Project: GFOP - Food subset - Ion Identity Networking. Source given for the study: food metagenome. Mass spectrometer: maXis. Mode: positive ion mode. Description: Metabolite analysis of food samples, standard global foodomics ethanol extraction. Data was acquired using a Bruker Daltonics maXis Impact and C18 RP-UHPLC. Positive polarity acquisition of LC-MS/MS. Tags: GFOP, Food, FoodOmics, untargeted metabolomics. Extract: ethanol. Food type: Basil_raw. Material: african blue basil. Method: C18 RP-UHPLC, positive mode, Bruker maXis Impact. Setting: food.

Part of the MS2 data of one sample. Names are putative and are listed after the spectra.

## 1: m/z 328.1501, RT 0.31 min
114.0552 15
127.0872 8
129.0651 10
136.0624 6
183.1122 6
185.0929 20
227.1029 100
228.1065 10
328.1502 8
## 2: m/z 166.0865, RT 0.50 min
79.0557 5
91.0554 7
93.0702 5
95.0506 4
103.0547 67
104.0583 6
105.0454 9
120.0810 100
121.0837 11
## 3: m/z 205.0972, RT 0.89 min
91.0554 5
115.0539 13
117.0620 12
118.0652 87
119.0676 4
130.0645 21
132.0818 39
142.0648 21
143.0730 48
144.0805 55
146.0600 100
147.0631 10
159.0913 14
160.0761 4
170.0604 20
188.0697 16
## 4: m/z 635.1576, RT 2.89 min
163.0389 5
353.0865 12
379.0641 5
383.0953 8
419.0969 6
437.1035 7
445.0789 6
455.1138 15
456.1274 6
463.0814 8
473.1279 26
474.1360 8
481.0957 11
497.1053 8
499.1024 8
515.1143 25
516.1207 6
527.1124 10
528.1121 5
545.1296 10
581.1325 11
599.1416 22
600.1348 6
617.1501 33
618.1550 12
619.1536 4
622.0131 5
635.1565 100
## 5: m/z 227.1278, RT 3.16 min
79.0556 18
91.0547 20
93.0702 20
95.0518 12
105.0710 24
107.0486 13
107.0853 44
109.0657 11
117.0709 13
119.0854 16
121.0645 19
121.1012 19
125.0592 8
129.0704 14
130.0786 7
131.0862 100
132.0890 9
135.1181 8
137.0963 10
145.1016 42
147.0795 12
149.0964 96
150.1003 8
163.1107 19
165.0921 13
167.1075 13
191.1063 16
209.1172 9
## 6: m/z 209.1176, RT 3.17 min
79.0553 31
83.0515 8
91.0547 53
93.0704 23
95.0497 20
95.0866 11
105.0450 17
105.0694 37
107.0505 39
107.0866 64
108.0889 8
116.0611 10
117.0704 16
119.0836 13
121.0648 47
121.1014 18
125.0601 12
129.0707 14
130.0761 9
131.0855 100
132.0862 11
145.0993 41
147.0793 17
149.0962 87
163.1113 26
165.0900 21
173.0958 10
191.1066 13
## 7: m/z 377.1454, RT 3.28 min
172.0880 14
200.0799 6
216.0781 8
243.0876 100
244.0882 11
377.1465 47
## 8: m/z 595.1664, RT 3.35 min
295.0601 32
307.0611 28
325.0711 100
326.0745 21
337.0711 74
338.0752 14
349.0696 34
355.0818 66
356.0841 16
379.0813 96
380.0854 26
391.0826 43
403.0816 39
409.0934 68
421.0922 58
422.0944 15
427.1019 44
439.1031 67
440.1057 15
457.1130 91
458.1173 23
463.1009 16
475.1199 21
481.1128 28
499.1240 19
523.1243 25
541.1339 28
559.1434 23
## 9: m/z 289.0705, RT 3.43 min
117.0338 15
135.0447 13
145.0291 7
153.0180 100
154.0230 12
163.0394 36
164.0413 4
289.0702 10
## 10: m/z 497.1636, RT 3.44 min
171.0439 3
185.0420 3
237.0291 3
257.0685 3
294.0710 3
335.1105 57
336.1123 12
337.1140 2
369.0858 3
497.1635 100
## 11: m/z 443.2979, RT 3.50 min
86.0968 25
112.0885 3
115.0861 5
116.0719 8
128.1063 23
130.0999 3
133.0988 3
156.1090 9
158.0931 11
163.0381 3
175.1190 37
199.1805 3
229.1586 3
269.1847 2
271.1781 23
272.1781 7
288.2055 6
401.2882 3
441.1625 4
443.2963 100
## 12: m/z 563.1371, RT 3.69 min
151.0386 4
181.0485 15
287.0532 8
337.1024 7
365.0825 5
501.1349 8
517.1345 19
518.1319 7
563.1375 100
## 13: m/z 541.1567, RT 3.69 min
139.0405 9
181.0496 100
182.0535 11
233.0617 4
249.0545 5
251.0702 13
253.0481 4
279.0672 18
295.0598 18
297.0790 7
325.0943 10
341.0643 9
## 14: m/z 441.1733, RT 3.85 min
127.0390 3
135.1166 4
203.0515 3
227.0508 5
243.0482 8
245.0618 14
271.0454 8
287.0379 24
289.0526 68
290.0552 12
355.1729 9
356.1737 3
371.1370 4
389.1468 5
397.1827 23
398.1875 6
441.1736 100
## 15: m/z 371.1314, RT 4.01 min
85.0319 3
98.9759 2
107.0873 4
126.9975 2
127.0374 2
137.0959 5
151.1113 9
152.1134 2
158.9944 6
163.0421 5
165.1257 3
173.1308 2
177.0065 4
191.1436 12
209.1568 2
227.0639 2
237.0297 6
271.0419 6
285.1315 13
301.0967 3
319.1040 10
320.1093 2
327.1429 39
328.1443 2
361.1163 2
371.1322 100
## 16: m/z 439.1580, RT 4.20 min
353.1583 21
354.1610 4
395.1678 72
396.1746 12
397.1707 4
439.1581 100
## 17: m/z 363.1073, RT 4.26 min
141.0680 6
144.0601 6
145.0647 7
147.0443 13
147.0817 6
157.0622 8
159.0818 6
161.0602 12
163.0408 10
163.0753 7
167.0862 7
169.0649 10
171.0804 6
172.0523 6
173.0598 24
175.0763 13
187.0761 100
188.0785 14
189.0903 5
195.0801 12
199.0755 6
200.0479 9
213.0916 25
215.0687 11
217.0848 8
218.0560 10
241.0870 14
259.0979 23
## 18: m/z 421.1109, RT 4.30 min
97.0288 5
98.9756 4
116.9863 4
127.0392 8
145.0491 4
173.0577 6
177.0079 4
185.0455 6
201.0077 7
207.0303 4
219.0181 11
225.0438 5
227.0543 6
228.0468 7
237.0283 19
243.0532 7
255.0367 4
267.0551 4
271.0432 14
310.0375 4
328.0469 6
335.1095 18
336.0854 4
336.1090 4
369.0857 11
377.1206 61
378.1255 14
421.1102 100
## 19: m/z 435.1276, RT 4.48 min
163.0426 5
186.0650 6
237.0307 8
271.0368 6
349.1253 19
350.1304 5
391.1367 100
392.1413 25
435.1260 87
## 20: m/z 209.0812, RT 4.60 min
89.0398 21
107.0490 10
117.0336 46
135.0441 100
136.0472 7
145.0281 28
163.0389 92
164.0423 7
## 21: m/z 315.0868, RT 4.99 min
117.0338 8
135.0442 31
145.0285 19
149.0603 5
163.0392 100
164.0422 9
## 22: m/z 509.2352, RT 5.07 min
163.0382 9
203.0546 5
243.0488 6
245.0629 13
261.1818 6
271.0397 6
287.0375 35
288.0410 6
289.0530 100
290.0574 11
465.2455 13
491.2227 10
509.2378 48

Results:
1 (328.1501): Ion formula C14H22N3O6+; adduct and structure open.
Peaks: 114.0552 = C5H8NO2+ | 127.0872 = C6H11N2O+ | 185.0929 = C8H13N2O3+ | 227.1029 = C10H15N2O4+ | 328.1502 = C14H22N3O6+ (precursor)
2 (166.0865): Level 2: Phenylalanine | C9H11NO2 | [M+H]+ | NC(Cc1ccccc1)C(=O)O.
Peaks: 91.0554 = C7H7+ benzyl/tropylium | 93.0702 = C7H9+ (*Cc1ccccc1) | 103.0547 = C8H7+ | 120.0810 = C8H10N+ phenylalanine immonium
3 (205.0972): Level 2: Tryptophan | C11H12N2O2 | [M+H]+ | NC(Cc1c[nH]c2ccccc12)C(=O)O.
Peaks: 91.0554 = C7H7+ | 115.0539 = C9H7+ | 118.0652 = C8H8N+ (*c1c[nH]c2ccccc12) | 130.0645 = C9H8N+ indolylmethyl (quinolinium) | 132.0818 = C9H10N+ (*Cc1c[nH]c2ccccc12) | 142.0648 = C10H8N+ | 143.0730 = C10H9N+• | 144.0805 = C10H10N+ | 146.0600 = C9H8NO+ | 159.0913 = C10H11N2+ tryptophan immonium | 170.0604 = C11H8NO+
4 (635.1576): Likely formula C27H32O16 ([M+Na]+, ion C27H32NaO16+).
Ranked candidates for C27H32O16 [M+Na]+: O=C1CC(O)(c2ccc(O)cc2)Oc2c1c(O)c(C1OC(CO)C(O)C(O)C1O)c(O)c2C1OC(CO)C(O)C(O)C1O: 0.08 | O=C(CC(=O)c1c(O)c(C2OC(CO)C(O)C(O)C2O)c(O)c(C2OC(CO)C(O)C(O)C2O)c1O)c1ccc(O)cc1: 0.06 | none of these: 0.86
Peaks: 163.0389 = C9H7O3+ | 379.0641 = C15H16NaO10+ | 383.0953 = C15H20NaO10+ | 445.0789 = C21H17O11+ | 456.1274 = C20H24O12+• | 473.1279 = C18H26NaO13+ | 481.0957 = C19H22NaO13+ | 497.1053 = C23H22NaO11+ | 617.1501 = C27H30NaO15+ | 635.1565 = C27H32NaO16+ (precursor)
5 (227.1278): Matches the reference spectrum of 12-hydroxyjasmonic acid. Formula C12H18O4, ion [M+H]+, structure O=C(O)CC1CCC(=O)C1CC=CCCO. Compound class: Fatty Acyls.
Peaks: 91.0547 = C7H7+ | 93.0702 = C7H9+ | 105.0710 = C8H9+ | 107.0486 = C7H7O+ | 107.0853 = C8H11+ | 109.0657 = C7H9O+ | 117.0709 = C9H9+ | 119.0854 = C9H11+ | 121.0645 = C8H9O+ | 121.1012 = C9H13+ | 125.0592 = C7H9O2+ | 129.0704 = C10H9+ | 131.0862 = C10H11+ | 135.1181 = C10H15+ | 137.0963 = C9H13O+ | 145.1016 = C11H13+ | 149.0964 = C10H13O+ | 165.0921 = C10H13O2+ | 167.1075 = C10H15O2+ (*C1CCC(=O)C1CC=CCCO) | 191.1063 = C12H15O2+ | 209.1172 = C12H17O3+
6 (209.1176): Ion formula C12H17O3+; adduct and structure open.
Peaks: 79.0553 = C6H7+ | 91.0547 = C7H7+ | 93.0704 = C7H9+ | 95.0497 = C6H7O+ | 95.0866 = C7H11+ | 105.0694 = C8H9+ | 107.0866 = C8H11+ | 117.0704 = C9H9+ | 121.0648 = C8H9O+ | 121.1014 = C9H13+ | 125.0601 = C7H9O2+ | 129.0707 = C10H9+ | 131.0855 = C10H11+ | 149.0962 = C10H13O+ | 163.1113 = C11H15O+ | 173.0958 = C12H13O+ | 191.1066 = C12H15O2+
7 (377.1454): Riboflavin, Cc1cc2nc3c(=O)[nH]c(=O)nc-3n(CC(O)C(O)C(O)CO)c2cc1C; C17H20N4O6, [M+H]+. No standard was run.
Ranked candidates for C17H20N4O6 [M+H]+: Riboflavin, Cc1cc2nc3c(=O)[nH]c(=O)nc-3n(CC(O)C(O)C(O)CO)c2cc1C: 0.95 | none of these: 0.05
Peaks: 172.0880 = C10H10N3+ | 216.0781 = C11H10N3O2+ | 377.1465 = C17H21N4O6+ (precursor)
8 (595.1664): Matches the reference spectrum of Vicenin 2. Formula C27H30O15, ion [M+H]+, structure C(O)C1OC(c2c(O)c(C3OC(CO)C(O)C(O)C3O)c(O)c3c(=O)cc(-c4ccc(O)cc4)oc23)C(O)C(O)C1O. Alternative with the same formula: 5,7-dihydroxy-3-(4-hydroxyphenyl)-6,8-bis[3,4,5-trihydroxy-6-(hydroxymethyl)oxan-2-yl]chromen-4-one (O=c1c(-c2ccc(O)cc2)coc2c(C3OC(CO)C(O)C(O)C3O)c(O)c(C3OC(CO)C(O)C(O)C3O)c(O)c12). Belongs to Phenylpropanoids and polyketides > Flavonoids.
Peaks: 295.0601 = C17H11O5+ | 307.0611 = C18H11O5+ | 325.0711 = C18H13O6+ | 337.0711 = C19H13O6+ | 355.0818 = C19H15O7+ | 427.1019 = C22H19O9+ | 457.1130 = C23H21O10+ | 481.1128 = C25H21O10+ | 499.1240 = C25H23O11+ | 523.1243 = C27H23O11+ | 541.1339 = C27H25O12+
9 (289.0705): [M+H]+ of Eriodictyol (C15H12O6); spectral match. O=C1CC(c2ccc(O)c(O)c2)Oc2cc(O)cc(O)c21 Alternative with the same formula: O=C1c2cc(O)cc(O)c2OCC1c1ccc(O)c(O)c1.
Peaks: 117.0338 = C8H5O+ | 135.0447 = C8H7O2+ | 145.0291 = C9H5O2+ | 153.0180 = C7H5O4+ | 163.0394 = C9H7O3+ | 289.0702 = C15H13O6+ (precursor)
10 (497.1636): C21H30O12, seen as [M+Na]+. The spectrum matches 4-Allyl-o-phenylenebis(beta-D-glucopyranoside), C=CCc1ccc(OC2OC(CO)C(O)C(O)C2O)c(OC2OC(CO)C(O)C(O)C2O)c1 (MSI level 2). No standard was run, so an isomer is possible. (Organic oxygen compounds > Organooxygen compounds).
Peaks: 171.0439 = C11H7O2+ | 185.0420 = C6H10NaO5+ | 335.1105 = C15H20NaO7+ | 497.1635 = C21H30NaO12+ (precursor)
11 (443.2979): Likely formula C20H38N6O5 ([M+H]+, ion C20H39N6O5+). Class: Polypeptides.
Ranked candidates for C20H38N6O5 [M+H]+: Leupeptin acid, CC(=O)NC(CC(C)C)C(=O)NC(CC(C)C)C(=O)NC(CCCN=C(N)N)C(=O)O: 0.19 | CCC(C)C(NC(C)=O)C(=O)NC(CC(C)C)C(=O)NC(CCCN=C(N)N)C(=O)O (in silico): 0.07 | none of these: 0.74
Peaks: 86.0968 = C5H12N+ | 115.0861 = C5H11N2O+ | 116.0719 = C5H10NO2+ | 158.0931 = C6H12N3O2+ | 175.1190 = C6H15N4O2+ | 199.1805 = C11H23N2O+ | 229.1586 = C16H21O+ | 271.1781 = C12H23N4O3+ | 401.2882 = C18H37N6O4+ | 443.2963 = C20H39N6O5+ (precursor)
12 (563.1371): Ion formula C24H28NaO14+; adduct and structure open. This ion alone may not settle the call.
Peaks: 151.0386 = C8H7O3+ | 181.0485 = C7H10NaO4+ | 287.0532 = C13H12NaO6+ | 517.1345 = C23H26NaO12+ | 563.1375 = C24H28NaO14+ (precursor)
13 (541.1567): Ion formula C24H29O14+; adduct and structure open.
Ranked candidates for C24H28O14 [M+H]+: COc1cc(C(=O)OCC2OC(OC(=O)c3cc(OC)c(O)c(OC)c3)C(O)C(O)C2O)cc(OC)c1O: 0.16 | COc1cc(C(=O)OCC2OC(Oc3c(OC)cc(C(=O)O)cc3OC)C(O)C(O)C2O)cc(OC)c1O: 0.14 | none of these: 0.70
Peaks: 181.0496 = C9H9O4+ | 249.0545 = C16H9O3+ | 251.0702 = C16H11O3+ | 295.0598 = C17H11O5+
14 (441.1733): Likely formula C19H30O10 ([M+Na]+, ion C19H30NaO10+).
Ranked candidates for C19H30O10 [M+Na]+: CC(C)C1=CC(OC2OC(COC(=O)CC(=O)O)C(O)C(O)C2O)C(C)(O)CC1: 0.17 | C=CC(C)(O)CCC=C(C)COC1OC(COC(=O)CC(=O)O)C(O)C(O)C1O (in silico): 0.05 | none of these: 0.78
Peaks: 127.0390 = C6H7O3+ | 135.1166 = C10H15+ | 243.0482 = C8H12NaO7+ | 271.0454 = C11H11O8+ | 287.0379 = C9H12NaO9+ | 289.0526 = C9H14NaO9+ | 355.1729 = C16H28NaO7+ | 389.1468 = C17H25O10+ | 397.1827 = C18H30NaO8+ | 441.1736 = C19H30NaO10+ (precursor)
15 (371.1314): Likely formula C15H24O9 ([M+Na]+, ion C15H24NaO9+).
Ranked candidates for C15H24O9 [M+Na]+: CCC=CCCOC1OC(COC(=O)CC(=O)O)C(O)C(O)C1O: 0.43 | none of these: 0.57
Peaks: 127.0374 = C4H8NaO3+ | 137.0959 = C9H13O+ | 151.1113 = C10H15O+ | 165.1257 = C9H18NaO+ | 191.1436 = C13H19O+ | 271.0419 = C9H12NaO8+ | 285.1315 = C12H22NaO6+ | 319.1040 = C13H19O9+ | 327.1429 = C14H24NaO7+ | 371.1322 = C15H24NaO9+ (precursor)
16 (439.1580): Likely formula C19H28O10 ([M+Na]+, ion C19H28NaO10+).
Peaks: 353.1583 = C16H26NaO7+ | 395.1678 = C18H28NaO8+ | 439.1581 = C19H28NaO10+ (precursor)
17 (363.1073): Likely formula C18H18O8 ([M+H]+, ion C18H19O8+).
Peaks: 145.0647 = C10H9O+ | 147.0443 = C9H7O2+ | 147.0817 = C10H11O+ | 159.0818 = C11H11O+ | 161.0602 = C10H9O2+ | 163.0753 = C10H11O2+ | 167.0862 = C13H11+ | 169.0649 = C12H9O+ | 171.0804 = C12H11O+ | 173.0598 = C11H9O2+ | 175.0763 = C11H11O2+ | 187.0761 = C12H11O2+ | 195.0801 = C14H11O+ | 199.0755 = C13H11O2+ | 213.0916 = C14H13O2+ | 241.0870 = C15H13O3+ | 259.0979 = C15H15O4+
18 (421.1109): Likely formula C18H22O10 ([M+Na]+, ion C18H22NaO10+).
Peaks: 97.0288 = C5H5O2+ | 127.0392 = C6H7O3+ | 145.0491 = C6H9O4+ | 173.0577 = C9H10NaO2+ | 185.0455 = C8H9O5+ | 271.0432 = C9H12NaO8+ | 335.1095 = C15H20NaO7+ | 377.1206 = C17H22NaO8+ | 421.1102 = C18H22NaO10+ (precursor)
19 (435.1276): Likely formula C19H24O10 ([M+Na]+, ion C19H24NaO10+).
Ranked candidates for C19H24O10 [M+Na]+: C=CCc1ccc(OC2OC(COC(=O)CC(=O)O)C(O)C(O)C2O)c(OC)c1: 0.45 | none of these: 0.55
Peaks: 349.1253 = C16H22NaO7+ | 391.1367 = C18H24NaO8+ | 435.1260 = C19H24NaO10+ (precursor)
20 (209.0812): [M+H]+ of C11H12O4. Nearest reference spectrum Ethyl caffeate, c1(O)ccc(C=CC(=O)OCC)cc1O; the fit is partial, so an isomer is as likely. Compound class: Cinnamic acids and derivatives.
Peaks: 89.0398 = C7H5+ | 107.0490 = C7H7O+ | 117.0336 = C8H5O+ | 135.0441 = C8H7O2+ | 145.0281 = C9H5O2+ | 163.0389 = C9H7O3+
21 (315.0868): Likely formula C17H14O6 ([M+H]+, ion C17H15O6+).
Ranked candidates for C17H14O6 [M+H]+: 3,4-Dihydroxycinnamoyl-(Z)-2-(3,4-dihydroxyphenyl)ethenol, O=C(C=Cc1ccc(O)c(O)c1)OC=Cc1ccc(O)c(O)c1: 0.27 | O=C(C=Cc1ccc(O)c(O)c1)Cc1ccc(O)cc1C(=O)O: 0.06 | O=C(C=Cc1ccc(O)c(O)c1)OC=Cc1cc(O)cc(O)c1: 0.04 | none of these: 0.63
Peaks: 117.0338 = C8H5O+ | 135.0442 = C8H7O2+ | 145.0285 = C9H5O2+ | 149.0603 = C9H9O2+ | 163.0392 = C9H7O3+
22 (509.2352): Likely formula C24H38O10 ([M+Na]+, ion C24H38NaO10+).
Peaks: 203.0546 = C8H11O6+ | 243.0488 = C8H12NaO7+ | 245.0629 = C8H14NaO7+ | 287.0375 = C9H12NaO9+ | 289.0530 = C9H14NaO9+ | 465.2455 = C23H38NaO8+ | 509.2378 = C24H38NaO10+ (precursor)
